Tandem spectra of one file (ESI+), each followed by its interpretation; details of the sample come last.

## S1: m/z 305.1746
305.1741; 100 (C18H25O4+ (precursor))
259.1692; 74 (C17H23O2+ (loss of CH2O2))
287.1640; 38 (C18H23O3+ (loss of H2O))
177.1274; 37 (C12H17O+)
159.1172; 23 (C12H15+)
181.0868; 21 (C10H13O3+)
247.1329; 21 (C15H19O3+ (loss of C3H6O))
245.1539; 17 (C16H21O2+ (loss of C2H4O2))
201.1282; 16 (C14H17O+)
241.1586; 15 (C17H21O+ (loss of CH2O2 + H2O))
269.1542; 15 (C18H21O2+ (loss of 2 H2O))
137.0964; 13 (C9H13O+)
287.1994; 13
205.1217; 12 (C13H17O2+)
157.1014; 12 (C12H13+)
217.1593; 11 (C15H21O+ (loss of C3H4O3))
227.1436; 11 (C16H19O+ (loss of C2H6O3))
105.0701; 11 (C8H9+)
109.0650; 10 (C7H9O+)
175.1118; 10 (C12H15O+)
203.1070; 10 (C13H15O2+)
107.0856; 10 (C8H11+)
207.1386; 10 (C13H19O2+ (loss of C5H6O2))
151.0759; 10 (C9H11O2+)
133.1013; 10 (C10H13+)
171.1169; 10 (C13H15+)
229.1232; 9 (C15H17O2+ (loss of C3H8O2))
161.0963; 9 (C11H13O+)
Call: Composition C18H25O4+; not identified further. It comes off at 457 s.

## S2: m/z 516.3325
516.3323; 100 (C30H46NO6+ (precursor))
498.3220; 55 (C30H44NO5+ (loss of H2O))
266.1750; 21 (C15H24NO3+)
416.2791; 8 (C25H38NO4+)
438.2992; 4 (C28H40NO3+ (loss of C2H6O3))
480.3095; 2 (C30H42NO4+ (loss of 2 H2O))
Call: Composition C30H46NO6+; not identified further. It comes off at 458 s.

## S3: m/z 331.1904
331.1892; 100 (C20H27O4+ (precursor))
313.1794; 54 (C20H25O3+ (loss of H2O))
285.1847; 13 (C19H25O2+ (loss of CH2O2))
267.1758; 9
271.1697; 8 (C18H23O2+ (loss of C2H4O2))
313.1451; 4
121.1014; 4 (C9H13+)
95.0856; 4 (C7H11+)
107.0857; 4 (C8H11+)
159.0808; 4 (C11H11O+)
187.1124; 4 (C13H15O+)
157.1011; 4 (C12H13+)
175.1121; 4 (C12H15O+)
109.1010; 4 (C8H13+)
211.1123; 4 (C15H15O+)
159.1170; 4 (C12H15+)
213.1274; 4 (C15H17O+)
173.1324; 4 (C13H17+)
161.0966; 4 (C11H13O+)
93.0698; 3 (C7H9+)
257.1559; 3
183.1178; 3 (C14H15+)
145.1012; 3 (C11H13+)
133.1013; 3 (C10H13+)
313.2134; 3
177.0907; 3 (C11H13O2+)
225.1286; 3
267.1406; 3
Call: Composition C20H27O4+; not identified further. It comes off at 458 s.

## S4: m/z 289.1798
289.1796; 100 (C18H25O3+ (precursor))
213.1279; 68 (C15H17O+ (loss of C3H8O2))
231.1378; 50 (C15H19O2+ (loss of C3H6O))
90.9766; 44
271.1685; 39 (C18H23O2+ (loss of H2O))
151.0753; 35 (C9H11O2+)
109.0649; 24 (C7H9O+)
229.1590; 21 (C16H21O+ (loss of C2H4O2))
185.1324; 21 (C14H17+)
171.1171; 19 (C13H15+)
145.1016; 18 (C11H13+)
195.1174; 17 (C15H15+ (loss of C3H10O3))
157.1012; 16 (C12H13+)
161.0967; 16 (C11H13O+)
243.1746; 15 (C17H23O+ (loss of CH2O2))
133.1016; 15 (C10H13+)
271.1347; 14
220.9347; 9
183.1171; 9 (C14H15+)
109.1013; 9 (C8H13+)
253.1582; 9 (C18H21O+ (loss of 2 H2O))
105.0700; 8 (C8H9+)
189.1274; 8 (C13H17O+)
119.0854; 8 (C9H11+)
211.1483; 8 (C16H19+ (loss of C2H6O3))
187.1121; 7 (C13H15O+)
201.1269; 7 (C14H17O+ (loss of C4H8O2))
123.0805; 7 (C8H11O+)
Call: Composition C18H25O3+; not identified further. It comes off at 460 s.

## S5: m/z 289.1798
289.1792; 100 (C18H25O3+ (precursor))
271.1691; 72 (C18H23O2+ (loss of H2O))
187.1482; 52 (C14H19+)
90.9768; 45
133.1013; 43 (C10H13+)
145.1010; 43 (C11H13+)
159.1170; 30 (C12H15+)
229.1586; 29 (C16H21O+ (loss of C2H4O2))
187.1118; 29 (C13H15O+)
243.1749; 22 (C17H23O+ (loss of CH2O2))
185.1328; 20 (C14H17+)
231.1384; 19 (C15H19O2+ (loss of C3H6O))
119.0855; 18 (C9H11+)
105.0700; 18 (C8H9+)
131.0857; 18 (C10H11+)
253.1586; 16 (C18H21O+ (loss of 2 H2O))
107.0856; 15 (C8H11+)
109.1015; 15 (C8H13+)
109.0650; 15 (C7H9O+)
173.1326; 15 (C13H17+)
169.1011; 14 (C13H13+)
183.1165; 14 (C14H15+)
157.1013; 14 (C12H13+)
213.1281; 13 (C15H17O+ (loss of C3H8O2))
189.1281; 13 (C13H17O+)
220.9343; 13
211.1488; 13 (C16H19+ (loss of C2H6O3))
201.1274; 13 (C14H17O+ (loss of C4H8O2))
Call: Composition C18H25O3+; not identified further. It comes off at 466 s.

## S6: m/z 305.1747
305.1737; 100 (C18H25O4+ (precursor))
205.1227; 55 (C13H17O2+)
287.1642; 54 (C18H23O3+ (loss of H2O))
163.0756; 50 (C10H11O2+)
135.0806; 25 (C9H11O+)
173.1325; 24 (C13H17+)
221.1180; 23
259.1693; 20 (C17H23O2+ (loss of CH2O2))
245.1549; 20
107.0856; 19 (C8H11+)
247.1337; 18 (C15H19O3+ (loss of C3H6O))
133.1013; 16 (C10H13+)
269.1532; 16 (C18H21O2+ (loss of 2 H2O))
95.0857; 15 (C7H11+)
161.0961; 14 (C11H13O+)
121.0646; 13 (C8H9O+)
287.1322; 10
157.1015; 9 (C12H13+)
159.1167; 9 (C12H15+)
203.1071; 9 (C13H15O2+)
227.1432; 9 (C16H19O+ (loss of C2H6O3))
287.1963; 9
109.0649; 8 (C7H9O+)
123.0803; 8 (C8H11O+)
119.0857; 8 (C9H11+)
145.1010; 8 (C11H13+)
185.1326; 7 (C14H17+)
125.0965; 7 (C8H13O+)
Call: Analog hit: Eremofortin B | C=C(C)C1CC2(C)C(=CC1=O)C1OC1C(O)C2C | [M+H]+ | delta +56.0262 | +C3H4O. Ion C18H25O4+, neutral C18H24O4. Treat the relationship as a lead only. It comes off at 468 s.

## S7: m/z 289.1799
151.0755; 100 (C9H11O2+)
109.0649; 53 (C7H9O+)
109.1013; 25 (C8H13+)
289.1798; 21 (C18H25O3+ (precursor))
95.0492; 12 (C6H7O+)
175.0755; 8 (C11H11O2+)
231.1383; 8 (C15H19O2+ (loss of C3H6O))
203.1433; 8 (C14H19O+ (loss of C4H6O2))
137.0962; 7 (C9H13O+)
90.9766; 6
145.1016; 5 (C11H13+)
271.1699; 5 (C18H23O2+ (loss of H2O))
233.1177; 5 (C14H17O3+ (loss of C4H8))
147.0806; 5 (C10H11O+)
133.1016; 5 (C10H13+)
187.1484; 4 (C14H19+)
Call: Composition C18H25O3+; not identified further. It comes off at 472 s.

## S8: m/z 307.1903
109.1013; 100 (C8H13+)
151.0755; 53 (C9H11O2+)
307.1889; 42 (C18H27O4+ (precursor))
109.0649; 39 (C7H9O+)
289.1790; 23 (C18H25O3+ (loss of H2O))
95.0858; 11 (C7H11+)
95.0490; 9 (C6H7O+)
231.1379; 9 (C15H19O2+ (loss of C3H8O2))
111.0438; 9 (C6H7O2+)
249.1485; 8 (C15H21O3+ (loss of C3H6O))
271.1691; 8 (C18H23O2+ (loss of 2 H2O))
189.1276; 7 (C13H17O+)
233.1176; 7 (C14H17O3+ (loss of C4H10O))
247.1698; 7 (C16H23O2+ (loss of C2H4O2))
93.0701; 6 (C7H9+)
203.1435; 6 (C14H19O+)
135.0805; 6 (C9H11O+)
119.0856; 5 (C9H11+)
121.1014; 5 (C9H13+)
111.0806; 5 (C7H11O+)
173.1330; 5 (C13H17+)
191.1068; 5 (C12H15O2+)
177.1271; 5 (C12H17O+)
229.1593; 5 (C16H21O+ (loss of C2H6O3))
107.0855; 5 (C8H11+)
161.1330; 5 (C12H17+)
187.1117; 5 (C13H15O+)
159.1172; 5 (C12H15+)
Call: Composition C18H27O4+; not identified further. It comes off at 473 s.

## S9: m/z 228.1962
95.0855; 100 (C7H11+)
175.1483; 74 (C13H19+ (loss of 2 H2O + NH3))
109.1012; 60 (C8H13+)
83.0857; 36 (C6H11+)
81.0701; 36 (C6H9+)
193.1589; 32 (C13H21O+ (loss of H2O + NH3))
97.1012; 32 (C7H13+)
133.1012; 24 (C10H13+ (loss of C3H13NO2))
119.0857; 22 (C9H11+)
228.1966; 14 (C13H26NO2+ (precursor))
147.1167; 12 (C11H15+ (loss of C2H11NO2))
93.0699; 11 (C7H9+)
111.0804; 11 (C7H11O+)
151.1481; 11 (C11H19+ (loss of C2H7NO2))
137.0963; 9
97.0650; 9 (C6H9O+)
107.0855; 9 (C8H11+)
211.1692; 9 (C13H23O2+ (loss of NH3))
135.1169; 8 (C10H15+ (loss of C3H11NO2))
123.1172; 8 (C9H15+)
149.1327; 7 (C11H17+ (loss of C2H9NO2))
79.0545; 6 (C6H7+)
121.1014; 5 (C9H13+)
105.0699; 5 (C8H9+)
91.0542; 5 (C7H7+)
111.1171; 5 (C8H15+)
85.0649; 5 (C5H9O+)
125.0961; 4 (C8H13O+)
Call: Composition C13H26NO2+; not identified further. It comes off at 479 s.

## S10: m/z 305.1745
305.1735; 100 (C18H25O4+ (precursor))
163.0755; 53 (C10H11O2+)
205.1223; 52 (C13H17O2+)
287.1642; 31 (C18H23O3+ (loss of H2O))
221.1172; 27 (C13H17O3+ (loss of C5H8O))
135.0803; 22 (C9H11O+)
259.1680; 20
245.1541; 17 (C16H21O2+ (loss of C2H4O2))
119.0856; 14 (C9H11+)
109.0646; 14 (C7H9O+)
269.1536; 13 (C18H21O2+ (loss of 2 H2O))
197.1320; 12 (C15H17+)
107.0854; 12 (C8H11+)
179.1066; 12 (C11H15O2+)
173.1330; 12 (C13H17+)
151.0755; 12 (C9H11O2+)
247.1327; 11 (C15H19O3+ (loss of C3H6O))
241.1582; 11 (C17H21O+ (loss of CH2O2 + H2O))
161.0961; 11 (C11H13O+)
287.1997; 11
157.1013; 11 (C12H13+)
177.1277; 7 (C12H17O+)
199.1484; 7 (C15H19+)
163.1123; 7 (C11H15O+)
109.1012; 7 (C8H13+)
105.0701; 6 (C8H9+)
133.1012; 6 (C10H13+)
149.0963; 6 (C10H13O+)
Call: Composition C18H25O4+; not identified further. It comes off at 479 s.

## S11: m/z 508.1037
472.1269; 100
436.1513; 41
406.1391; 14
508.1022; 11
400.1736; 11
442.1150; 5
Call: Unassigned. It comes off at 480 s.

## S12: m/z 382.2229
347.1852; 100 (C20H27O5+ (loss of H2O + NH3))
365.1956; 60 (C20H29O6+ (loss of NH3))
301.1798; 24 (C19H25O3+ (loss of CH7NO3))
291.1950; 23 (C18H27O3+ (loss of C2H5NO3))
273.1846; 21 (C18H25O2+)
319.1898; 20 (C19H27O4+ (loss of CH5NO2))
147.1167; 8 (C11H15+)
195.1381; 8 (C12H19O2+)
329.1731; 7
283.1687; 7 (C19H23O2+ (loss of CH9NO4))
217.1225; 7 (C14H17O2+)
255.1739; 7 (C18H23O+)
139.0752; 6 (C8H11O2+)
125.0602; 6 (C7H9O2+)
161.1328; 5 (C12H17+)
Call: C20H32NO6+; most likely C20H28O6 as [M+NH4]+. No structure assigned. It comes off at 484 s.

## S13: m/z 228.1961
95.0855; 100 (C7H11+)
175.1482; 73 (C13H19+ (loss of 2 H2O + NH3))
109.1012; 67 (C8H13+)
81.0701; 40 (C6H9+)
83.0857; 35 (C6H11+)
193.1587; 29 (C13H21O+ (loss of H2O + NH3))
97.1012; 27 (C7H13+)
133.1012; 23 (C10H13+ (loss of C3H13NO2))
119.0856; 19 (C9H11+)
147.1168; 14 (C11H15+ (loss of C2H11NO2))
228.1962; 13 (C13H26NO2+ (precursor))
93.0699; 12 (C7H9+)
151.1482; 12 (C11H19+ (loss of C2H7NO2))
111.0804; 11 (C7H11O+)
211.1693; 10 (C13H23O2+ (loss of NH3))
97.0648; 9 (C6H9O+)
137.0961; 9
149.1326; 8 (C11H17+ (loss of C2H9NO2))
123.1168; 8 (C9H15+)
107.0856; 7 (C8H11+)
105.0698; 7 (C8H9+)
135.1167; 7 (C10H15+ (loss of C3H11NO2))
85.0649; 6 (C5H9O+)
123.0804; 6 (C8H11O+)
121.1011; 5 (C9H13+)
91.0542; 5 (C7H7+)
79.0544; 5 (C6H7+)
111.1167; 4 (C8H15+)
Call: Composition C13H26NO2+; not identified further. It comes off at 484 s.

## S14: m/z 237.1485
237.1481; 100 (C14H21O3+ (precursor))
181.0861; 35 (C10H13O3+ (loss of C4H8))
195.1380; 33 (C12H19O2+ (loss of C2H2O))
135.0805; 30 (C9H11O+)
219.1375; 20 (C14H19O2+ (loss of H2O))
209.1532; 16 (C13H21O2+ (loss of CO))
191.1427; 15 (C13H19O+ (loss of CH2O2))
177.1277; 10 (C12H17O+ (loss of C2H4O2))
137.0961; 9 (C9H13O+)
193.1582; 8 (C13H21O+ (loss of CO2))
121.1010; 7 (C9H13+)
173.1321; 6 (C13H17+ (loss of CH2O2 + H2O))
160.0683; 6
95.0852; 6 (C7H11+)
107.0853; 6 (C8H11+)
159.1170; 5 (C12H15+ (loss of C2H6O3))
109.1014; 5 (C8H13+)
93.0700; 4 (C7H9+)
133.1010; 3 (C10H13+)
135.1165; 3 (C10H15+)
163.1117; 3 (C11H15O+ (loss of C3H6O2))
159.0643; 3
131.0862; 3 (C10H11+)
109.0651; 3 (C7H9O+)
179.1074; 2 (C11H15O2+ (loss of C3H6O))
127.0750; 2 (C7H11O2+)
105.0699; 2 (C8H9+)
145.1016; 2 (C11H13+ (loss of C3H8O3))
Call: Composition C14H21O3+; not identified further. It comes off at 491 s.

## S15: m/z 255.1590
237.1485; 100 (C14H21O3+ (loss of H2O))
195.1379; 17 (C12H19O2+ (loss of C2H4O2))
209.1535; 15 (C13H21O2+ (loss of CH2O2))
181.0858; 12 (C10H13O3+ (loss of C4H10O))
191.1430; 9 (C13H19O+ (loss of CH2O2 + H2O))
135.0803; 8 (C9H11O+)
219.1382; 8 (C14H19O2+ (loss of 2 H2O))
193.1592; 4 (C13H21O+ (loss of CH2O3))
Call: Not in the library, but it fragments like Loliolide (CC1(C)CC(O)CC2(C)OC(=O)C=C12) offset by +58.0419 = +C3H6O. Likely C14H22O4, observed as [M+H]+. The scaffold is a hypothesis. It comes off at 491 s.

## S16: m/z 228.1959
95.0855; 100 (C7H11+)
175.1481; 73 (C13H19+ (loss of 2 H2O + NH3))
109.1012; 67 (C8H13+)
81.0700; 42 (C6H9+)
83.0856; 38 (C6H11+)
193.1586; 31 (C13H21O+ (loss of H2O + NH3))
97.1012; 28 (C7H13+)
133.1011; 23 (C10H13+ (loss of C3H13NO2))
119.0855; 20 (C9H11+)
228.1959; 14 (C13H26NO2+ (precursor))
93.0699; 13 (C7H9+)
147.1168; 13 (C11H15+ (loss of C2H11NO2))
151.1481; 12 (C11H19+ (loss of C2H7NO2))
111.0804; 11 (C7H11O+)
211.1692; 10 (C13H23O2+ (loss of NH3))
137.0960; 9
97.0648; 8 (C6H9O+)
149.1325; 8 (C11H17+ (loss of C2H9NO2))
123.1167; 8 (C9H15+)
107.0855; 8 (C8H11+)
105.0699; 7 (C8H9+)
135.1168; 7 (C10H15+ (loss of C3H11NO2))
121.1011; 6 (C9H13+)
123.0804; 6 (C8H11O+)
85.0649; 5 (C5H9O+)
91.0542; 5 (C7H7+)
79.0544; 5 (C6H7+)
111.1167; 5 (C8H15+)
Call: Composition C13H26NO2+; not identified further. It comes off at 495 s.

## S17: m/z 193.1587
193.1586; 100 (C13H21O+ (precursor))
175.1480; 83 (C13H19+ (loss of H2O))
133.1011; 34 (C10H13+ (loss of C3H8O))
119.0856; 32 (C9H11+ (loss of C4H10O))
95.0856; 32 (C7H11+ (loss of C6H10O))
81.0700; 25 (C6H9+)
147.1165; 25 (C11H15+ (loss of C2H6O))
149.1327; 22 (C11H17+ (loss of C2H4O))
109.1013; 21 (C8H13+ (loss of C5H8O))
93.0697; 21 (C7H9+)
107.0853; 17 (C8H11+ (loss of C5H10O))
105.0699; 15 (C8H9+ (loss of C5H12O))
121.1009; 13 (C9H13+ (loss of C4H8O))
135.1170; 12 (C10H15+ (loss of C3H6O))
137.0963; 11 (C9H13O+ (loss of C4H8))
83.0857; 10 (C6H11+)
79.0544; 6 (C6H7+)
123.0805; 5 (C8H11O+ (loss of C5H10))
91.0540; 4 (C7H7+)
150.0669; 4
Call: Composition C13H21O+; not identified further. May be an in-source fragment. It comes off at 495 s.

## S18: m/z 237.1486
237.1483; 100 (C14H21O3+ (precursor))
181.0858; 44 (C10H13O3+ (loss of C4H8))
111.1167; 44 (C8H15+)
219.1376; 34 (C14H19O2+ (loss of H2O))
195.1378; 33 (C12H19O2+ (loss of C2H2O))
135.0804; 27 (C9H11O+)
191.1427; 21 (C13H19O+ (loss of CH2O2))
95.0856; 21 (C7H11+)
109.1012; 17 (C8H13+)
173.1326; 15 (C13H17+ (loss of CH2O2 + H2O))
153.0912; 13 (C9H13O2+ (loss of C5H8O))
177.1272; 13 (C12H17O+ (loss of C2H4O2))
133.1010; 12 (C10H13+)
107.0854; 12 (C8H11+)
159.1169; 11 (C12H15+ (loss of C2H6O3))
209.1539; 11 (C13H21O2+ (loss of CO))
179.1066; 10 (C11H15O2+ (loss of C3H6O))
105.0699; 10 (C8H9+)
81.0700; 10 (C6H9+)
149.1323; 9 (C11H17+ (loss of C3H4O3))
131.0856; 9 (C10H11+)
177.0909; 9 (C11H13O2+ (loss of C3H8O))
123.0801; 9 (C8H11O+)
119.0855; 9 (C9H11+)
135.1164; 9 (C10H15+)
121.1009; 8 (C9H13+)
97.0648; 8 (C6H9O+)
201.1268; 7 (C14H17O+ (loss of 2 H2O))
Call: C14H21O3+; most likely C14H20O3 as [M+H]+. No structure assigned. It comes off at 496 s.

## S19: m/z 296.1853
109.1013; 100 (C8H13+)
181.1221; 91 (C11H17O2+)
121.1012; 89 (C9H13+)
163.1119; 76 (C11H15O+)
137.0960; 72 (C9H13O+)
153.1275; 55 (C10H17O+)
135.1165; 54 (C10H15+)
97.0284; 36 (C5H5O2+)
95.0856; 36 (C7H11+)
123.1170; 36 (C9H15+)
133.1012; 36 (C10H13+)
296.1863; 35 (C16H26NO4+ (precursor))
279.1596; 31 (C16H23O4+ (loss of NH3))
95.0494; 30 (C6H7O+)
81.0701; 30 (C6H9+)
107.0855; 28 (C8H11+)
261.1481; 28 (C16H21O3+ (loss of H2O + NH3))
111.0442; 26 (C6H7O2+)
93.0701; 25 (C7H9+)
99.0440; 22 (C5H7O2+)
145.1013; 13 (C11H13+)
97.0648; 12 (C6H9O+)
233.1539; 11 (C15H21O2+ (loss of CH5NO2))
119.0854; 10 (C9H11+)
113.0599; 9 (C6H9O2+)
83.0491; 9 (C5H7O+)
105.0701; 9 (C8H9+)
123.0804; 9 (C8H11O+)
Call: C16H26NO4+; most likely C16H22O4 as [M+NH4]+. No structure assigned. It comes off at 499 s.

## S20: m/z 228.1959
95.0855; 100 (C7H11+)
175.1481; 79 (C13H19+ (loss of 2 H2O + NH3))
109.1012; 68 (C8H13+)
81.0700; 38 (C6H9+)
193.1585; 37 (C13H21O+ (loss of H2O + NH3))
83.0856; 35 (C6H11+)
97.1012; 23 (C7H13+)
133.1012; 22 (C10H13+ (loss of C3H13NO2))
119.0855; 19 (C9H11+)
228.1958; 15 (C13H26NO2+ (precursor))
147.1167; 13 (C11H15+ (loss of C2H11NO2))
111.0805; 12 (C7H11O+)
93.0699; 11 (C7H9+)
151.1482; 10 (C11H19+ (loss of C2H7NO2))
211.1690; 9 (C13H23O2+ (loss of NH3))
149.1325; 9 (C11H17+ (loss of C2H9NO2))
97.0647; 9 (C6H9O+)
105.0697; 9 (C8H9+)
107.0854; 8 (C8H11+)
137.0960; 8
123.1167; 8 (C9H15+)
135.1168; 7 (C10H15+ (loss of C3H11NO2))
121.1010; 6 (C9H13+)
91.0541; 5 (C7H7+)
111.1169; 5 (C8H15+)
79.0543; 5 (C6H7+)
123.0803; 4 (C8H11O+)
85.0649; 4 (C5H9O+)
Call: Composition C13H26NO2+; not identified further. It comes off at 500 s.

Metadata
Source given for the study: environmental samples
MS platform: Q Exactive
Extract: solid phase extraction (PPL), methanol
Method: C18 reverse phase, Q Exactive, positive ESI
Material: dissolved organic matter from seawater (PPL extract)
Data set: Lab ETNP 2017 and 2018
Keywords: DOM, marine metabolomes
